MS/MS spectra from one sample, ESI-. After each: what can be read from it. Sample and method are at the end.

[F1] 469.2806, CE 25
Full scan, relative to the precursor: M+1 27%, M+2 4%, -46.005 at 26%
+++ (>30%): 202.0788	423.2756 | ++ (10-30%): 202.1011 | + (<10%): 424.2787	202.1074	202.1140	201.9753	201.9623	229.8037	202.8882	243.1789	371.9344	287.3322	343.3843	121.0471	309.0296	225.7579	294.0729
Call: The ion is C25H41O8-. Retention 918 s.
Assigned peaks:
- 423.2756 C24H39O6-

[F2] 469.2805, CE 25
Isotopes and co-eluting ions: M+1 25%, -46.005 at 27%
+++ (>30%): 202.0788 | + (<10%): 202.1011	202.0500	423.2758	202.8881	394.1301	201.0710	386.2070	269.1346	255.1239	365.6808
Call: The ion is C25H41O8-. Retention 950 s.

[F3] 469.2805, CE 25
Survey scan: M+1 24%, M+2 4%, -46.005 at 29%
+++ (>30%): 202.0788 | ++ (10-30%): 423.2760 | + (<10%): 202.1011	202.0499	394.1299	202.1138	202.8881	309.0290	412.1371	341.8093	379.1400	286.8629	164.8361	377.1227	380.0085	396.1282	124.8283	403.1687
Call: The ion is C25H41O8-. Retention 991 s.

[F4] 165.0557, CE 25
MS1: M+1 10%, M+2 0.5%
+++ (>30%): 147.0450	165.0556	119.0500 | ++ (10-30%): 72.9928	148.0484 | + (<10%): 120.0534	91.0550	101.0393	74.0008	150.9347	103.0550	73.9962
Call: Neutral formula C9H10O3 ([M-H]-); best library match 3-phenyllactic acid, SMILES O=C(O)C(O)Cc1ccccc1. Compound class: Phenylpropanoids and polyketides / Phenylpropanoic acids. Retention 851 s.
Assigned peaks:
- 72.9928 C2HO3-
- 91.0550 C7H7-
- 103.0550 C8H7-
- 119.0500 C8H7O-
- 147.0450 C9H7O2-
- 165.0556 C9H9O3- precursor

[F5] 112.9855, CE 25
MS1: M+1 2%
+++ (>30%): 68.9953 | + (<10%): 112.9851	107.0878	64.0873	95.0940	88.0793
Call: Likely formula C2HF3O2 ([M-H]-, ion C2F3O2-). Class: Carboxylic acids and derivatives. Retention 1453 s.
Assigned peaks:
- 68.9953 CF3-
- 112.9851 C2F3O2- precursor
Ranked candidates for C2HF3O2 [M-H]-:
- Trifluoroacetic acid, O=C(O)C(F)(F)F (49%)
- 2,2-difluoro-2-hydroxyacetyl fluoride, O=C(F)C(O)(F)F (10%)
- difluoromethyl carbonofluoridate, O=C(F)OC(F)F (4%)
- not listed (37%)

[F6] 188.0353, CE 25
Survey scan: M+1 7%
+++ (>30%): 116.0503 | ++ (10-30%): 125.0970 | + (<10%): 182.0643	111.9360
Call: Likely formula C10H7NO3 ([M-H]-, ion C10H6NO3-). Retention 915 s.
Assigned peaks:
- 116.0503 C8H6N-
Ranked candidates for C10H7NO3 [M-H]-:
- 3-Indoleglyoxylic acid, O=C(O)C(=O)c1c[nH]c2ccccc12 (35%)
- O=C(O)c1cc2ccccc2[nH]c1=O (4%)
- not listed (61%)

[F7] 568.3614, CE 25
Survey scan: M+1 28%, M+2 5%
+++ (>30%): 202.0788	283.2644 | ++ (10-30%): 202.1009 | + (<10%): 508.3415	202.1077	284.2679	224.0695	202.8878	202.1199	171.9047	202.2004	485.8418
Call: LPC 18:0, C26H54NO7P, [M+HCOO]-; lysophosphatidylcholine by its class-specific fragments. Retention 1478 s.
Assigned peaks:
- 283.2644 C18H35O2-
- 508.3415 C25H51NO7P-

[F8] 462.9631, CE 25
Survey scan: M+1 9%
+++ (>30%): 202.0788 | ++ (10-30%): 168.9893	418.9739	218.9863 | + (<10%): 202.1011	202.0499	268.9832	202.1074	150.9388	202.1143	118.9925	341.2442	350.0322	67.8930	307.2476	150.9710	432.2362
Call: Not annotated. Retention 1374 s.

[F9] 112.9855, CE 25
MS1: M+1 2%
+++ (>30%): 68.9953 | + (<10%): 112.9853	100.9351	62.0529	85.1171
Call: Likely formula C2HF3O2 ([M-H]-, ion C2F3O2-). Class: Carboxylic acids and derivatives. Retention 1425 s.
Assigned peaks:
- 68.9953 CF3-
- 112.9853 C2F3O2- precursor
Ranked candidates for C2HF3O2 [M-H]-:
- Trifluoroacetic acid, O=C(O)C(F)(F)F (49%)
- 2,2-difluoro-2-hydroxyacetyl fluoride, O=C(F)C(O)(F)F (9%)
- difluoromethyl carbonofluoridate, O=C(F)OC(F)F (5%)
- not listed (37%)

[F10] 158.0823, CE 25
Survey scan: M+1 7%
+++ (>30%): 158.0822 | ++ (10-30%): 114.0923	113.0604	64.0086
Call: Likely formula C7H13NO3 ([M-H]-, ion C7H12NO3-). Retention 2283 s.
Assigned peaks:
- 113.0604 C6H9O2-
- 114.0923 C6H12NO-
- 158.0822 C7H12NO3- precursor

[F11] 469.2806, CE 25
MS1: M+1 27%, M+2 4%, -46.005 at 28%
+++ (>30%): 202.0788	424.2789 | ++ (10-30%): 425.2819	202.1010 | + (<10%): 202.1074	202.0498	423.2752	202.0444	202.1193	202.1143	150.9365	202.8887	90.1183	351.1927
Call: The ion is C25H41O8-. Retention 919 s.
Assigned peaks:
- 423.2752 C24H39O6-

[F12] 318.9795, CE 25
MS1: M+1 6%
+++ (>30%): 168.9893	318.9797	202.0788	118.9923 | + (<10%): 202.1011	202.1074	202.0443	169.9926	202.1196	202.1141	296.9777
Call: Not annotated. Retention 967 s.

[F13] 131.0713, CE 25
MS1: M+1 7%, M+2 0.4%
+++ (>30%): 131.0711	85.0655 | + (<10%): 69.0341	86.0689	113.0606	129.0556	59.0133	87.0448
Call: The ion is C6H11O3-. Retention 817 s.
Assigned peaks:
- 69.0341 C4H5O-
- 85.0655 C5H9O-
- 131.0711 C6H11O3- precursor

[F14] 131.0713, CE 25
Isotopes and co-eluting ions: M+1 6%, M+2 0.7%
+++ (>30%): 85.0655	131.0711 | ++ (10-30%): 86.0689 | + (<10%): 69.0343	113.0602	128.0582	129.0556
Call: The ion is C6H11O3-. Retention 809 s.
Assigned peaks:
- 85.0655 C5H9O-
- 131.0711 C6H11O3- precursor

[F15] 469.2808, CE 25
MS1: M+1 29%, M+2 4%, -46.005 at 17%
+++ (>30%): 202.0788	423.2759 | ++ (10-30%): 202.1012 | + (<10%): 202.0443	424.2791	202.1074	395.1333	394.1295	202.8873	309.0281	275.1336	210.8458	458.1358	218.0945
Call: The ion is C25H41O8-. Retention 957 s.

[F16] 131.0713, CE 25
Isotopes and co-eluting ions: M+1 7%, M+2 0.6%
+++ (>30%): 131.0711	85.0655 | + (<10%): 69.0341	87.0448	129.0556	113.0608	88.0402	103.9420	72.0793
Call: The ion is C6H11O3-. Retention 808 s.
Assigned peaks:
- 85.0655 C5H9O-
- 131.0711 C6H11O3- precursor

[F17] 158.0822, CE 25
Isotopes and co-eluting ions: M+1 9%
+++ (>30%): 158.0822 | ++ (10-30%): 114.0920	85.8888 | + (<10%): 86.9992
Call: Likely formula C7H13NO3 ([M-H]-, ion C7H12NO3-). Retention 2167 s.
Assigned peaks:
- 114.0920 C6H12NO-
- 158.0822 C7H12NO3- precursor

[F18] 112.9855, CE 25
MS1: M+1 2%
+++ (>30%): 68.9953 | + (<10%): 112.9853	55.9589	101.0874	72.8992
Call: Likely formula C2HF3O2 ([M-H]-, ion C2F3O2-). Class: Carboxylic acids and derivatives. Retention 1329 s.
Assigned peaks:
- 68.9953 CF3-
- 112.9853 C2F3O2- precursor
Ranked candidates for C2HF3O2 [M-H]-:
- Trifluoroacetic acid, O=C(O)C(F)(F)F (49%)
- 2,2-difluoro-2-hydroxyacetyl fluoride, O=C(F)C(O)(F)F (10%)
- difluoromethyl carbonofluoridate, O=C(F)OC(F)F (5%)
- not listed (36%)

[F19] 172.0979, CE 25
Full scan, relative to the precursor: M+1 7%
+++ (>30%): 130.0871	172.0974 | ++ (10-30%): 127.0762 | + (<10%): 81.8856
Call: Likely formula C8H15NO3 ([M-H]-, ion C8H14NO3-). Class: Carboxylic acids and derivatives. Retention 805 s.
Assigned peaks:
- 127.0762 C7H11O2-
- 130.0871 C6H12NO2-
- 172.0974 C8H14NO3- precursor
Ranked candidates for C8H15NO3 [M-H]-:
- N-acetyl-l-leucine, CC(=O)NC(CC(C)C)C(=O)O (30%)
- 6-Acetamidohexanoic acid, CC(=O)NCCCCCC(=O)O (10%)
- N-Acetyl-allo-isoleucine, CCC(C)C(NC(C)=O)C(=O)O (8%)
- not listed (52%)

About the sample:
Source: Homo sapiens
Instrument: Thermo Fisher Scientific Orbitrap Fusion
Preparation in this study: Milk and stool extracted with ice-cold methanol (stool in methanol:water 1:1, bead-beaten), diluted 1:10; reversed-phase Luna C18 LC, Orbitrap Fusion, positive and negative mode, 120,000 resolution.
Material: infant stool
Clinical group: maternal vitamin D deficient (25-D <20 ng/mL)
Extract: methanol
Sample: chromatography: Reversed phase; Phenomenex Luna C18 (100 mm x 1 mm, 3-micron, 100 angstrom Pore); sample source: Infant Stool MS Ionization
Data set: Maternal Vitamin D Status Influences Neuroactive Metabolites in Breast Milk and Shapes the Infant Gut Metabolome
